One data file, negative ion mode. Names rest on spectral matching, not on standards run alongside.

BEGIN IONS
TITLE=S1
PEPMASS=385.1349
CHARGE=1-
339.1636 1
339.1297 100 C13H23O10- (loss of CH2O2)
338.9588 1
295.1029 2
END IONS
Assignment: Ion formula C14H25O12-; adduct and structure open. RT = 25.6 min CE 35.

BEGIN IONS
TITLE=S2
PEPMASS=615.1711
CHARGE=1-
553.1714 10 C29H29O11- (loss of CH2O3)
513.1396 32 C26H25O11-
509.1814 7 C28H29O9-
472.1327 16
471.1294 100 C24H23O10-
469.1275 8 C28H21O7-
427.1396 17 C23H23O8-
349.0929 6 C17H17O8-
325.0928 9 C15H17O8-
307.0821 10 C15H15O7-
END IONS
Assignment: C30H31O14-; most likely C30H32O14 as [M-H]-. No structure assigned. RT = 58.4 min CE 35.
Possible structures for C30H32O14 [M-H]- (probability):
- CC(O)(CC(=O)O)CC(=O)OCC1OC(OC(=O)C=Cc2ccc(O)cc2)C(OC(=O)C=Cc2ccc(O)cc2)C(O)C1O (in silico): 0.13
- none of these: 0.87

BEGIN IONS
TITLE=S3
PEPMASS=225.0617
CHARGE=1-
207.1041 5
207.0516 54 C7H11O7- (loss of H2O)
207.0042 4
183.1782 5
179.0561 100 C6H11O6- (loss of CH2O2)
158.9304 5
131.0669 4
115.9082 5
98.9974 4
67.9889 5
END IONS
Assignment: Ion formula C7H13O8-; adduct and structure open. RT = 63.0 min CE 35.

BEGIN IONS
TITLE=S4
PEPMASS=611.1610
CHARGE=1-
503.1182 19 C24H23O12-
492.1222 31
491.1187 100 C23H23O12-
431.0979 20 C21H19O10-
402.0904 20
401.0870 61 C20H17O9-
372.0800 26
371.0766 87 C19H15O8-
239.0558 21 C11H11O6-
209.0452 22 C10H9O5-
END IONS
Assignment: C27H31O16-; most likely C27H32O16 as [M-H]-. No structure assigned. RT = 33.7 min CE 35.

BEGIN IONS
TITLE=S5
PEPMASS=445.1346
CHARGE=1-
428.1275 11
427.1240 26 C19H23O11- (loss of H2O)
386.1172 11
385.1129 26 C17H21O10- (loss of C2H4O2)
383.1346 11 C18H23O9- (loss of CH2O3)
269.1028 13 C13H17O6-
176.0278 8
175.0245 100 C6H7O6-
161.0452 50 C6H9O5-
157.0140 18 C6H5O5-
END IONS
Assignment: Ion formula C19H25O12-; adduct and structure open. RT = 34.1 min CE 35.

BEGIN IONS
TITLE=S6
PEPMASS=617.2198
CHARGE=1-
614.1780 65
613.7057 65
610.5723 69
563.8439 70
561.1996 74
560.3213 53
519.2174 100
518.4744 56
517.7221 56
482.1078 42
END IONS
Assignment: Unassigned. RT = 33.1 min CE 35.

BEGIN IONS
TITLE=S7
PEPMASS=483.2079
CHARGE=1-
465.1978 5 C20H33O12- (loss of H2O)
437.2026 10 C19H33O11- (loss of CH2O2)
423.1866 18 C18H31O11- (loss of C2H4O2)
365.1812 7 C16H29O9-
352.2051 20
351.2017 100 C16H31O8-
308.1790 5
307.1758 32 C14H27O7-
175.0245 15 C6H7O6-
161.0452 9 C6H9O5-
END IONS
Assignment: Ion formula C20H35O13-; adduct and structure open. RT = 35.7 min CE 35.

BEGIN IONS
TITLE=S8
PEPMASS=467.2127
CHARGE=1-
449.2027 42 C20H33O11- (loss of H2O)
431.1921 8 C20H31O10- (loss of 2 H2O)
422.2101 11
421.2072 35 C19H33O10- (loss of CH2O2)
407.1916 100 C18H31O10- (loss of C2H4O2)
405.2124 34 C19H33O9- (loss of CH2O3)
349.1869 17 C16H29O8-
291.1809 71 C14H27O6-
175.0244 51 C6H7O6-
161.0452 19 C6H9O5-
END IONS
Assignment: Ion formula C20H35O12-; adduct and structure open. RT = 47.5 min CE 35.

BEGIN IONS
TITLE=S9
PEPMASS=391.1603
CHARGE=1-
364.2920 1
360.9910 1
345.1552 100 C16H25O8- (loss of CH2O2)
325.1608 2
307.0799 3
306.0759 2
293.0866 2
259.0822 7 C11H15O7-
179.0564 4
161.0456 10 C6H9O5-
END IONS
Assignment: Ion formula C17H27O10-; adduct and structure open. RT = 31.6 min CE 35.

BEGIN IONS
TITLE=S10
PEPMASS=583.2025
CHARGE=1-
562.9605 11
562.0751 13
560.3213 9
537.1991 44 C26H33O12- (loss of CH2O2)
518.8436 8
517.7222 8
516.9756 11
516.6578 5
487.0388 5
375.1451 100 C20H23O7-
END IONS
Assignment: Ion formula C27H35O14-; adduct and structure open. RT = 37.9 min CE 35.

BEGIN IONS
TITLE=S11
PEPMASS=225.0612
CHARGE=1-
207.0515 50 C7H11O7- (loss of H2O)
192.0080 5
181.1234 9
179.0561 100 C6H11O6- (loss of CH2O2)
173.8579 4
151.0469 4
143.8790 4
137.0446 6 C4H9O5- (loss of C3H4O3)
114.9302 4
86.9563 5
END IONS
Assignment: Ion formula C7H13O8-; adduct and structure open. RT = 62.2 min CE 35.

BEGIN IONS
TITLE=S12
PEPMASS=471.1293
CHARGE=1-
428.1446 3
427.1400 100 C23H23O8- (loss of CO2)
369.1187 2
325.1652 1
325.0931 16 C15H17O8-
308.0855 2
307.0823 73 C15H15O7-
163.0400 29 C9H7O3-
END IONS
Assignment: Ion formula C24H23O10-; adduct and structure open. RT = 54.5 min CE 35.

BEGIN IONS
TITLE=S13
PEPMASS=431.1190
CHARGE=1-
311.0771 10 C14H15O8-
300.0805 2
299.0768 33 C13H15O8-
293.0881 6 C11H17O9-
281.0658 2
269.0668 2
191.0562 6 C7H11O6-
179.0349 13 C9H7O4-
138.0278 2
137.0243 100 C7H5O3-
END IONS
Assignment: Ion formula C18H23O12-; adduct and structure open. RT = 30.0 min CE 35.

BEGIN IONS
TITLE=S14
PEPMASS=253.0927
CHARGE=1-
207.0872 100 C8H15O6- (loss of CH2O2)
207.0099 15
206.9908 33
182.9095 6
145.8413 6
119.9252 10
102.8533 6
83.0791 5
75.0137 7
65.0538 9
END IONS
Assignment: Ion formula C9H17O8-; adduct and structure open. RT = 25.5 min CE 35.

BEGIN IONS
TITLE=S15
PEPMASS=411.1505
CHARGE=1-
393.1401 35 C16H25O11- (loss of H2O)
365.1657 12
351.1292 90 C14H23O10- (loss of C2H4O2)
349.1498 28 C15H25O9- (loss of CH2O3)
293.1241 10 C12H21O8-
279.1444 100 C12H23O7-
235.1184 38 C10H19O6-
175.0245 68 C6H7O6-
161.0452 46 C6H9O5-
157.0141 11 C6H5O5-
END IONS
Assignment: Ion formula C16H27O12-; adduct and structure open. RT = 30.5 min CE 35.

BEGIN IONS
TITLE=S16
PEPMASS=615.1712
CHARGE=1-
553.1727 12 C29H29O11- (loss of CH2O3)
514.1442 6
513.1403 27 C26H25O11-
472.1332 20
471.1301 100 C24H23O10-
469.1299 11 C28H21O7-
451.1255 6 C21H23O11-
427.1404 17 C23H23O8-
325.0931 6 C15H17O8-
307.0829 7 C15H15O7-
END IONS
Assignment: C30H31O14-; most likely C30H32O14 as [M-H]-. No structure assigned. RT = 57.7 min CE 35.
Possible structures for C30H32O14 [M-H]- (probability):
- CC(O)(CC(=O)O)CC(=O)OCC1OC(OC(=O)C=Cc2ccc(O)cc2)C(OC(=O)C=Cc2ccc(O)cc2)C(O)C1O (in silico): 0.13
- none of these: 0.87

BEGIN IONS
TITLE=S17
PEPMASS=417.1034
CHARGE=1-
399.0934 11 C17H19O11- (loss of H2O)
285.0615 78 C12H13O8-
267.0511 11 C12H11O7-
241.0718 98 C11H13O6-
179.0349 44 C9H7O4-
177.0193 15 C9H5O4-
163.0399 35 C9H7O3-
153.0192 21 C7H5O4-
152.0114 100 C7H4O4-•
151.0399 38 C8H7O3-
END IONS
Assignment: C17H21O12-; most likely C17H22O12 as [M-H]-. No structure assigned. RT = 35.1 min CE 35.

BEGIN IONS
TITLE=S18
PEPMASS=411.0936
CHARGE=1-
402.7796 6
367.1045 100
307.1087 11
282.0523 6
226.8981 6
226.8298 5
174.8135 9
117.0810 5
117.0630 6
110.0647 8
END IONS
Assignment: No confident match or formula. RT = 42.2 min CE 35.

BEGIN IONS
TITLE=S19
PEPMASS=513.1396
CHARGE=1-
470.1535 5
469.1499 22 C25H25O9- (loss of CO2)
368.1062 16
367.1029 96 C17H19O9-
350.0958 16
349.0923 100 C17H17O8-
325.0923 1
307.0832 1
164.0432 4
163.0398 42 C9H7O3-
END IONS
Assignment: Ion formula C26H25O11-; adduct and structure open. RT = 59.0 min CE 35.

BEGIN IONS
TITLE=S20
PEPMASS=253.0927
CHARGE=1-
246.7409 8
207.0872 100 C8H15O6- (loss of CH2O2)
207.0081 10
206.9912 23
190.0339 8
177.2198 11
158.1573 8
131.9379 7
128.1145 9
119.8349 7
END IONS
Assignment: Ion formula C9H17O8-; adduct and structure open. RT = 29.5 min CE 35.

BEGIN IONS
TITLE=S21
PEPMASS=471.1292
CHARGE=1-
428.1431 7
427.1394 26 C23H23O8- (loss of CO2)
326.0960 14
325.0925 95 C15H17O8-
308.0853 16
307.0818 100 C15H15O7-
289.0715 1
164.0432 5
163.0397 47 C9H7O3-
145.0293 3
END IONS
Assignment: Ion formula C24H23O10-; adduct and structure open. RT = 57.9 min CE 35.

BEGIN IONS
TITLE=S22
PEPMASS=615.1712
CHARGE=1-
553.1727 13 C29H29O11- (loss of CH2O3)
513.1407 28 C26H25O11-
509.1823 8 C28H29O9-
472.1328 14
471.1298 100 C24H23O10-
469.1288 11 C28H21O7-
451.1248 6 C21H23O11-
427.1401 20 C23H23O8-
325.0932 8 C15H17O8-
307.0825 7 C15H15O7-
END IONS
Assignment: C30H31O14-; most likely C30H32O14 as [M-H]-. No structure assigned. RT = 57.6 min CE 35.
Possible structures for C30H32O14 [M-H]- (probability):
- CC(O)(CC(=O)O)CC(=O)OCC1OC(OC(=O)C=Cc2ccc(O)cc2)C(OC(=O)C=Cc2ccc(O)cc2)C(O)C1O (in silico): 0.13
- none of these: 0.87

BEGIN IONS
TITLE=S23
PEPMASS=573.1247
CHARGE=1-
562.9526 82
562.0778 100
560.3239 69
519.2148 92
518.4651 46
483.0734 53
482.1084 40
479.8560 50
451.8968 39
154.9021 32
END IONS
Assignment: No confident match or formula. RT = 53.5 min CE 35.

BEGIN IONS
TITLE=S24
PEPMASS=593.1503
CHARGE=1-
575.1398 10 C27H27O14- (loss of H2O)
515.1189 7 C25H23O12- (loss of C2H6O3)
504.1224 14
503.1186 87 C24H23O12- (loss of C3H6O3)
485.1080 7 C24H21O11-
474.1115 17
473.1082 100 C23H21O11-
383.0766 35 C20H15O8-
354.0696 12
353.0662 71 C19H13O7-
END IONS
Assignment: Level 3: C27H30O15 | [M-H]- | Vicenin 2 or isomer | O=c1cc(-c2ccc(O)cc2)oc2c(C3OC(CO)C(O)C(O)C3O)c(O)c(C3OC(CO)C(O)C(O)C3O)c(O)c12. RT = 36.7 min CE 35.

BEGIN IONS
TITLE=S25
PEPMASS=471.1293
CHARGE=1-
428.1447 5
427.1404 57 C23H23O8- (loss of CO2)
326.0971 4
325.0931 82 C15H17O8-
308.0858 6
307.0825 100 C15H15O7-
289.0717 1
248.2821 1
163.0401 53 C9H7O3-
END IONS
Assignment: Ion formula C24H23O10-; adduct and structure open. RT = 57.2 min CE 35.

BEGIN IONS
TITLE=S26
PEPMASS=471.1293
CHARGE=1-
428.1427 6
427.1391 38 C23H23O8- (loss of CO2)
326.0958 9
325.0923 100 C15H17O8-
308.0850 11
307.0816 97 C15H15O7-
289.0717 1
164.0431 5
163.0397 65 C9H7O3-
145.0293 3
END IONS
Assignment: Ion formula C24H23O10-; adduct and structure open. RT = 57.0 min CE 35.

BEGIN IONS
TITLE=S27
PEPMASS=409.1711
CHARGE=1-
364.1694 16
363.1658 100 C16H27O9- (loss of CH2O2)
361.1293 4
179.0559 2
END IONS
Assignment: Ion formula C17H29O11-; adduct and structure open. RT = 29.3 min CE 35.

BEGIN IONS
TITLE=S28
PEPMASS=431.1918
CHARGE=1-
387.1914 2
386.1900 28
385.1865 100 C19H29O8- (loss of CH2O2)
223.1342 3
END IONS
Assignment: Ion formula C20H31O10-; adduct and structure open. RT = 38.9 min CE 35.

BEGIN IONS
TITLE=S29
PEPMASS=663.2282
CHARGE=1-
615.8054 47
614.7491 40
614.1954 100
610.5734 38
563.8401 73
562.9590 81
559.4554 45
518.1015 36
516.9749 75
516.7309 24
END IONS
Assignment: Unassigned. RT = 58.7 min CE 35.

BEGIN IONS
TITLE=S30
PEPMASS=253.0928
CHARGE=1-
242.7791 10
207.0874 100 C8H15O6- (loss of CH2O2)
207.0508 19 C7H11O7- (loss of C2H6O)
206.9913 42
145.1607 11
140.1468 10
125.8610 11
92.9166 12
86.0046 11
84.9684 15
END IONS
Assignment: Ion formula C9H17O8-; adduct and structure open. RT = 31.2 min CE 35.

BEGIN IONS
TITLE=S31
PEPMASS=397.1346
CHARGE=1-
379.1251 58 C15H23O11- (loss of H2O)
361.1140 8 C15H21O10- (loss of 2 H2O)
353.1459 8 C14H25O10- (loss of CO2)
337.1141 93 C13H21O10- (loss of C2H4O2)
335.1349 40 C14H23O9- (loss of CH2O3)
279.1087 9 C11H19O8-
221.1032 43 C9H17O6-
175.0249 100 C6H7O6-
161.0456 42 C6H9O5-
157.0143 34 C6H5O5-
END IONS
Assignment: Ion formula C15H25O12-; adduct and structure open. RT = 25.6 min CE 35.

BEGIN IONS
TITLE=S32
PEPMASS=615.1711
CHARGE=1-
553.1711 10 C29H29O11- (loss of CH2O3)
514.1429 5
513.1393 29 C26H25O11-
509.1804 5 C28H29O9-
472.1323 16
471.1289 100 C24H23O10-
469.1276 7 C28H21O7-
427.1390 12 C23H23O8-
325.0925 6 C15H17O8-
307.0817 7 C15H15O7-
END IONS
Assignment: C30H31O14-; most likely C30H32O14 as [M-H]-. No structure assigned. RT = 58.5 min CE 35.
Possible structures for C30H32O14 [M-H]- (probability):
- CC(O)(CC(=O)O)CC(=O)OCC1OC(OC(=O)C=Cc2ccc(O)cc2)C(OC(=O)C=Cc2ccc(O)cc2)C(O)C1O (in silico): 0.13
- none of these: 0.87

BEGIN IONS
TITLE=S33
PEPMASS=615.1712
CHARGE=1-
553.1705 21 C29H29O11- (loss of CH2O3)
513.1392 48 C26H25O11-
509.1806 27 C28H29O9-
472.1323 19
471.1290 100 C24H23O10-
469.1595 15
469.1280 35 C28H21O7-
427.1392 38 C23H23O8-
325.0924 16 C15H17O8-
307.0821 16 C15H15O7-
END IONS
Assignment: C30H31O14-; most likely C30H32O14 as [M-H]-. No structure assigned. RT = 55.7 min CE 35.
Possible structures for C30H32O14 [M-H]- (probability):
- CC(O)(CC(=O)O)CC(=O)OCC1OC(OC(=O)C=Cc2ccc(O)cc2)C(OC(=O)C=Cc2ccc(O)cc2)C(O)C1O (in silico): 0.13
- none of these: 0.87

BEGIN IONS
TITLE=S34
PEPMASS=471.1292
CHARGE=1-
428.1431 5
427.1391 38 C23H23O8- (loss of CO2)
326.0957 8
325.0923 99 C15H17O8-
308.0853 8
307.0816 100 C15H15O7-
289.0712 2
164.0432 4
163.0397 69 C9H7O3-
145.0293 3
END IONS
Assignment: Ion formula C24H23O10-; adduct and structure open. RT = 57.9 min CE 35.

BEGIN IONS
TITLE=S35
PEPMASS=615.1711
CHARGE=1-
553.1713 27 C29H29O11- (loss of CH2O3)
513.1390 48 C26H25O11-
509.1806 24 C28H29O9-
472.1320 22
471.1287 100 C24H23O10-
469.1286 36 C28H21O7-
451.1241 14 C21H23O11-
427.1391 46 C23H23O8-
425.1446 22 C20H25O10-
307.0817 12 C15H15O7-
END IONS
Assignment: C30H31O14-; most likely C30H32O14 as [M-H]-. No structure assigned. RT = 55.9 min CE 35.
Possible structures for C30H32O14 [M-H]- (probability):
- CC(O)(CC(=O)O)CC(=O)OCC1OC(OC(=O)C=Cc2ccc(O)cc2)C(OC(=O)C=Cc2ccc(O)cc2)C(O)C1O (in silico): 0.13
- none of these: 0.87

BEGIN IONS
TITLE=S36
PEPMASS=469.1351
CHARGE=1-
408.1383 1
407.1348 6 C20H23O9- (loss of CH2O3)
368.1069 5
367.1034 24 C17H19O9-
327.0980 2
326.0963 19
325.0926 100 C15H17O8-
305.0877 4
163.0398 6 C9H7O3-
161.0453 2
END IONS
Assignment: C21H25O12-; most likely C21H26O12 as [M-H]-. No structure assigned. RT = 45.2 min CE 35.

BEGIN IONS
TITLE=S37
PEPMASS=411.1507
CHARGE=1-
369.1403 2
365.1843 4
365.1454 100 C15H25O10- (loss of CH2O2)
279.1461 2
END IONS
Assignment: Ion formula C16H27O12-; adduct and structure open. RT = 31.5 min CE 35.

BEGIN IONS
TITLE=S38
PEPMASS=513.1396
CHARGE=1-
470.1550 4
469.1507 60 C25H25O9- (loss of CO2)
448.5207 3
439.8977 3
409.1302 45 C23H21O7-
367.1037 88 C17H19O9-
350.0966 5
349.0931 100 C17H17O8-
325.0930 7 C15H17O8-
163.0401 9 C9H7O3-
END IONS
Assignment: C26H25O11-; most likely C26H26O11 as [M-H]-. No structure assigned. RT = 59.5 min CE 35.

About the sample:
Listed for the study as a whole: Petroselinum crispum, blank sample
MS platform: LTQ-FT (Thermo Fisher Scientific)
This injection: cultivar: Paramount; treatment: cultivation shelf grown; tissue: shoot; organism: Petroselinum crispum
Data set: LC-MS analysis of parsley
Repository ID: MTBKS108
